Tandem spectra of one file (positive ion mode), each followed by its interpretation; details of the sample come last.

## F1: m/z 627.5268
70.0656 18 C4H8N+
115.0864 100 C5H11N2O+
116.0703 7 C5H10NO2+
133.0969 4
159.0768 3
333.2880 10
351.2996 15 C21H39N2O2+
352.2838 9 C21H38NO3+
369.3115 9 C21H41N2O3+
503.7857 2
534.6857 2
Interpretation: C36H71N2O6+; most likely C36H70N2O6 as [M+H]+. No structure assigned. Likely class: Carboxylic acids and derivatives. Confidence 0.92. tR 17.2 min.

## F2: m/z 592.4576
57.0704 5 C4H9+
67.0546 3
69.0702 3
71.0858 3
81.0701 8 C6H9+
83.0856 7 C6H11+
95.0857 9 C7H11+
97.1014 3
109.1010 8 C8H13+
123.1167 6 C9H15+
124.0059 43 C2H6NO3S+
320.2237 100 C16H34NO3S+
334.2394 88 C17H36NO3S+
338.2342 42 C16H36NO4S+
338.2715 3
352.2500 38 C17H38NO4S+
556.4368 22 C32H62NO4S+
574.4464 7
Interpretation: C32H66NO6S+; most likely C32H65NO6S as [M+H]+. No structure assigned. Likely class: Fatty Acyls. Confidence 0.93. tR 17.4 min.
Chance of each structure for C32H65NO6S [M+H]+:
  CC(C)CCCCCCCCCCCC(O)C(CS(=O)(=O)O)NC(=O)C(O)CCCCCCCCCCC(C)C: 23%
  CCCCCCCCCCCCCCC(O)C(CS(=O)(=O)O)NC(=O)C(O)CCCCCCCCCCCCC: 3%
  not listed: 74%

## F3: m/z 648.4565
57.0704 7 C4H9+
67.0546 6 C5H7+
68.9218 3
69.0703 16 C5H9+
71.0859 7 C5H11+
81.0700 17 C6H9+
83.0858 15 C6H11+
95.0857 16 C7H11+
97.1013 15 C7H13+
109.1012 15 C8H13+
111.1169 3
121.1012 7 C9H13+
123.1166 14 C9H15+
135.1164 7 C10H15+
137.1325 5 C10H17+
149.1327 4 C11H17+
177.8239 3
205.1938 5 C15H25+
211.2051 7 C14H27O+
223.2046 13 C15H27O+
243.0701 4
359.8668 4
507.4392 100 C32H59O4+
Interpretation: PE 29:1, C34H66NO8P, [M+H]+; phosphatidylethanolamine by its class-specific fragments. tR 17.4 min.

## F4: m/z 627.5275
67.9171 3
70.0654 19 C4H8N+
115.0864 100 C5H11N2O+
116.0702 6 C5H10NO2+
133.0966 3
159.0760 3
333.2873 10
351.2986 25 C21H39N2O2+
352.2815 15
369.3082 9
Interpretation: C36H71N2O6+; most likely C36H70N2O6 as [M+H]+. No structure assigned. Likely class: Carboxylic acids and derivatives. Confidence 0.92. tR 17.4 min.

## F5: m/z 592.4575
57.0703 8 C4H9+
71.0858 3
81.0701 3
83.0857 7 C6H11+
89.0597 8
95.0856 7 C7H11+
97.1010 2
101.0960 2
109.1009 7 C8H13+
123.1167 7 C9H15+
124.0059 38 C2H6NO3S+
137.0262 11 C4H9O3S+
137.1316 2
181.0520 2
225.0773 2
320.2238 100 C16H34NO3S+
334.2396 92 C17H36NO3S+
338.2345 46 C16H36NO4S+
352.2105 2
352.2504 38 C17H38NO4S+
556.4360 23
574.4445 12
Interpretation: C32H66NO6S+; most likely C32H65NO6S as [M+H]+. No structure assigned. Confidence 0.92. tR 17.5 min.
Chance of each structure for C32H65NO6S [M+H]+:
  CC(C)CCCCCCCCCCCC(O)C(CS(=O)(=O)O)NC(=O)C(O)CCCCCCCCCCC(C)C: 23%
  CCCCCCCCCCCCCCC(O)C(CS(=O)(=O)O)NC(=O)C(O)CCCCCCCCCCCCC: 3%
  not listed: 74%

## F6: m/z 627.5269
70.0656 17 C4H8N+
115.0864 100 C5H11N2O+
116.0703 7 C5H10NO2+
133.0968 2
159.0762 3
333.2887 9 C21H37N2O+
351.2982 21
352.2836 9 C21H38NO3+
369.3093 9 C21H41N2O3+
371.2189 2
Interpretation: C36H71N2O6+; most likely C36H70N2O6 as [M+H]+. No structure assigned. Likely class: Carboxylic acids and derivatives. Confidence 0.92. tR 17.6 min.

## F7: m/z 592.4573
57.0704 5 C4H9+
69.0703 2
81.0702 7 C6H9+
83.0857 6 C6H11+
95.0858 10 C7H11+
97.1012 6 C7H13+
109.1011 8 C8H13+
123.1164 2
124.0060 45 C2H6NO3S+
238.2531 2
252.2679 3
320.2239 100 C16H34NO3S+
334.2396 90 C17H36NO3S+
334.2815 2
338.2343 46 C16H36NO4S+
352.2501 38 C17H38NO4S+
556.4365 21 C32H62NO4S+
574.4489 9 C32H64NO5S+
Interpretation: C32H66NO6S+; most likely C32H65NO6S as [M+H]+. No structure assigned. Confidence 0.93. tR 17.7 min.
Chance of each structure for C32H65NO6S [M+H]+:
  CC(C)CCCCCCCCCCCC(O)C(CS(=O)(=O)O)NC(=O)C(O)CCCCCCCCCCC(C)C: 23%
  CCCCCCCCCCCCCCC(O)C(CS(=O)(=O)O)NC(=O)C(O)CCCCCCCCCCCCC: 3%
  not listed: 74%

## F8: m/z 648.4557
55.0547 4 C4H7+
57.0704 24 C4H9+
67.0546 7 C5H7+
69.0703 13 C5H9+
71.0859 18 C5H11+
81.0701 20 C6H9+
83.0859 15 C6H11+
89.0598 21
95.0857 28 C7H11+
97.1013 16 C7H13+
101.0959 4
105.0367 6
109.1009 16 C8H13+
111.1167 4 C8H15+
121.0313 26
121.1006 6 C9H13+
122.0341 3
123.1166 16 C9H15+
135.1166 6 C10H15+
139.0422 6
145.1221 5 C8H17O2+
147.0466 23
165.0572 6
184.0735 3
189.1491 3
211.2062 3
217.1615 7
223.2047 13 C15H27O+
266.2455 4
277.1834 5
289.1331 3
461.7657 3
507.4385 100 C32H59O4+
603.3573 43
Interpretation: [M+H]+ of PE 29:1, C34H66NO8P (rule-based lipid annotation). tR 17.8 min.

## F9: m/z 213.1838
55.0546 5 C4H7+
57.0341 8 C3H5O+
57.0703 4 C4H9+
67.0545 6 C5H7+
69.0703 13 C5H9+
71.0494 7 C4H7O+
81.0701 27 C6H9+
83.0856 14 C6H11+
85.0650 10 C5H9O+
88.0758 1
93.0697 7 C7H9+
95.0856 38 C7H11+
97.1012 9 C7H13+
99.0804 7 C6H11O+
107.0854 14 C8H11+
109.1008 9 C8H13+
111.0808 1
111.1166 2 C8H15+
113.0960 2 C7H13O+
121.1009 18
123.1163 10 C9H15+
125.0957 2 C8H13O+
130.9321 1
135.1163 14 C10H15+
137.1316 7 C10H17+
149.1316 2 C11H17+
149.9406 1
161.8033 1
176.8669 1
177.1258 2
177.1631 24 C13H21+
195.1359 2
213.1839 100 C13H25O2+ (precursor)
Interpretation: C13H25O2+; most likely C13H24O2 as [M+H]+. No structure assigned. Confidence 0.92. tR 17.9 min.

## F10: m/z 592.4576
57.0703 4 C4H9+
69.0701 2
71.0857 2
81.0699 6 C6H9+
83.0856 6 C6H11+
95.0856 8 C7H11+
97.1011 5 C7H13+
109.1008 7 C8H13+
123.1163 7 C9H15+
124.0058 41 C2H6NO3S+
238.2514 2
252.2676 4 C17H34N+
320.2237 100 C16H34NO3S+
334.2392 94 C17H36NO3S+
338.2341 45 C16H36NO4S+
352.2497 41 C17H38NO4S+
556.4372 21 C32H62NO4S+
574.4474 8 C32H64NO5S+
Interpretation: C32H66NO6S+; most likely C32H65NO6S as [M+H]+. No structure assigned. Likely class: Fatty Acyls. Confidence 0.93. tR 17.9 min.
Chance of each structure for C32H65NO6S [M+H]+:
  CC(C)CCCCCCCCCCCC(O)C(CS(=O)(=O)O)NC(=O)C(O)CCCCCCCCCCC(C)C: 23%
  CCCCCCCCCCCCCCC(O)C(CS(=O)(=O)O)NC(=O)C(O)CCCCCCCCCCCCC: 3%
  not listed: 74%

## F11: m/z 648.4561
52.9492 2
55.0546 5 C4H7+
57.0703 12 C4H9+
61.8950 3
66.9570 10
66.9601 3
67.0546 13 C5H7+
69.0702 10 C5H9+
71.0859 10 C5H11+
81.0701 20 C6H9+
83.0858 12 C6H11+
85.1013 3
89.0599 10
95.0856 23 C7H11+
97.1013 17 C7H13+
109.1008 18 C8H13+
111.1168 11 C8H15+
119.1184 2
121.0311 4
121.1009 10 C9H13+
123.1166 14 C9H15+
135.1161 11 C10H15+
137.1325 3
139.0252 2
147.0475 3
211.2054 6 C14H27O+
217.1615 4
223.2050 10 C15H27O+
243.2795 3
353.1975 3
507.4394 100 C32H59O4+
603.3533 12
619.1587 5
638.8079 3
Interpretation: PE 29:1, C34H66NO8P, [M+H]+; phosphatidylethanolamine by its class-specific fragments. tR 17.9 min.

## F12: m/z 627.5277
67.9230 2
70.0655 21 C4H8N+
115.0863 100 C5H11N2O+
116.0704 9 C5H10NO2+
133.0967 3
159.0752 3
333.2876 8
351.2983 22
352.2830 16 C21H38NO3+
369.3101 12 C21H41N2O3+
627.5301 2 C36H71N2O6+ (precursor)
Interpretation: C36H71N2O6+; most likely C36H70N2O6 as [M+H]+. No structure assigned. Likely class: Carboxylic acids and derivatives. Confidence 0.92. tR 18.0 min.

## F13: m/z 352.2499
57.0704 5 C4H9+
67.0547 2
69.0704 2
70.0655 2
71.0859 4 C5H11+
81.0701 7 C6H9+
83.0857 5 C6H11+
95.0857 12 C7H11+
97.1012 5 C7H13+
105.9957 2
109.1011 10 C8H13+
123.1167 7 C9H15+
124.0059 55 C2H6NO3S+
252.2666 12
334.2394 100 C17H36NO3S+
352.2496 5 C17H38NO4S+ (precursor)
Interpretation: Composition C17H38NO4S+; not identified further. Likely class: Organic sulfonic acids and derivatives. Confidence 1.00. tR 18.0 min.

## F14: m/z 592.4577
57.0704 4 C4H9+
69.0702 5 C5H9+
81.0701 7 C6H9+
83.0857 5 C6H11+
95.0855 8 C7H11+
97.1012 4
109.1009 11 C8H13+
123.1166 5 C9H15+
124.0060 48 C2H6NO3S+
238.2522 4
252.2680 4
320.2238 100 C16H34NO3S+
334.2393 85 C17H36NO3S+
338.2343 47 C16H36NO4S+
352.2502 35 C17H38NO4S+
556.4373 21 C32H62NO4S+
574.4459 8
Interpretation: C32H66NO6S+; most likely C32H65NO6S as [M+H]+. No structure assigned. Likely class: Fatty Acyls. Confidence 0.93. tR 18.0 min.
Chance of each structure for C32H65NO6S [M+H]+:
  CC(C)CCCCCCCCCCCC(O)C(CS(=O)(=O)O)NC(=O)C(O)CCCCCCCCCCC(C)C: 23%
  CCCCCCCCCCCCCCC(O)C(CS(=O)(=O)O)NC(=O)C(O)CCCCCCCCCCCCC: 3%
  not listed: 74%

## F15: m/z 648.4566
55.0548 3
57.0703 12 C4H9+
67.0546 9 C5H7+
69.0703 10 C5H9+
71.0858 13 C5H11+
81.0701 18 C6H9+
83.0858 11 C6H11+
85.1014 8 C6H13+
89.0597 3
95.0856 20 C7H11+
97.1012 13 C7H13+
107.0854 2
109.1010 15 C8H13+
111.1166 10 C8H15+
121.1007 10 C9H13+
123.1166 13 C9H15+
135.1158 15 C10H15+
137.1322 3
147.0473 3
165.0578 2
184.0731 3
211.2047 11 C14H27O+
223.2049 9 C15H27O+
266.2477 4 C17H32NO+
297.2414 4 C18H33O3+
324.7440 2
507.4388 100 C32H59O4+
600.9868 2
603.3526 4
619.1592 3
Interpretation: PE 29:1, C34H66NO8P, [M+H]+; phosphatidylethanolamine by its class-specific fragments. tR 18.1 min.

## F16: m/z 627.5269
67.0109 6
70.0655 19 C4H8N+
115.0863 100 C5H11N2O+
116.0704 8 C5H10NO2+
159.0757 2
333.2875 8
351.2994 20 C21H39N2O2+
352.2829 13 C21H38NO3+
369.3090 11
Interpretation: C36H71N2O6+; most likely C36H70N2O6 as [M+H]+. No structure assigned. Likely class: Carboxylic acids and derivatives. Confidence 0.92. tR 18.2 min.

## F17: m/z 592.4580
57.0703 4 C4H9+
69.0702 5 C5H9+
71.0859 2
81.0701 6 C6H9+
83.0855 6 C6H11+
95.0855 8 C7H11+
97.1012 4 C7H13+
109.1012 10 C8H13+
123.1165 6 C9H15+
124.0059 43 C2H6NO3S+
137.1318 2
238.2517 4
252.2688 3
320.2238 100 C16H34NO3S+
334.2394 88 C17H36NO3S+
338.2345 42 C16H36NO4S+
352.2501 37 C17H38NO4S+
556.4365 20 C32H62NO4S+
574.4454 12
Interpretation: C32H66NO6S+; most likely C32H65NO6S as [M+H]+. No structure assigned. Likely class: Fatty Acyls. Confidence 0.93. tR 18.2 min.
Chance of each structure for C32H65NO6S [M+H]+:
  CC(C)CCCCCCCCCCCC(O)C(CS(=O)(=O)O)NC(=O)C(O)CCCCCCCCCCC(C)C: 23%
  CCCCCCCCCCCCCCC(O)C(CS(=O)(=O)O)NC(=O)C(O)CCCCCCCCCCCCC: 3%
  not listed: 74%

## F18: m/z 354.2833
57.0704 3
59.0497 25 C3H7O+
87.0441 10 C4H7O2+
89.0599 2
101.0961 5 C6H13O+
103.0753 100 C5H11O2+
117.0907 3
119.0700 4 C5H11O3+
163.1322 5 C8H19O3+
308.8973 3
Interpretation: C17H40NO6+; most likely C17H36O6 as [M+NH4]+. No structure assigned. Confidence 0.95. tR 18.2 min.
Chance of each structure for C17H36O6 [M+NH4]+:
  CCCCOCCOCCOCOCCOCCOCCCC: 25%
  not listed: 75%

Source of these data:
Organism or sample type: Maribacter dokdonensis
Instrument: Q Exactive Plus
Preparation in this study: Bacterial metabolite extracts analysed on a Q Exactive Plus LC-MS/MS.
Sample metadata: setting: Wadden Sea isolate; material: bacterial metabolite extract
Study: microbeMASST submission MPI Bremen
Keywords: Bacteria, Metabolite extract
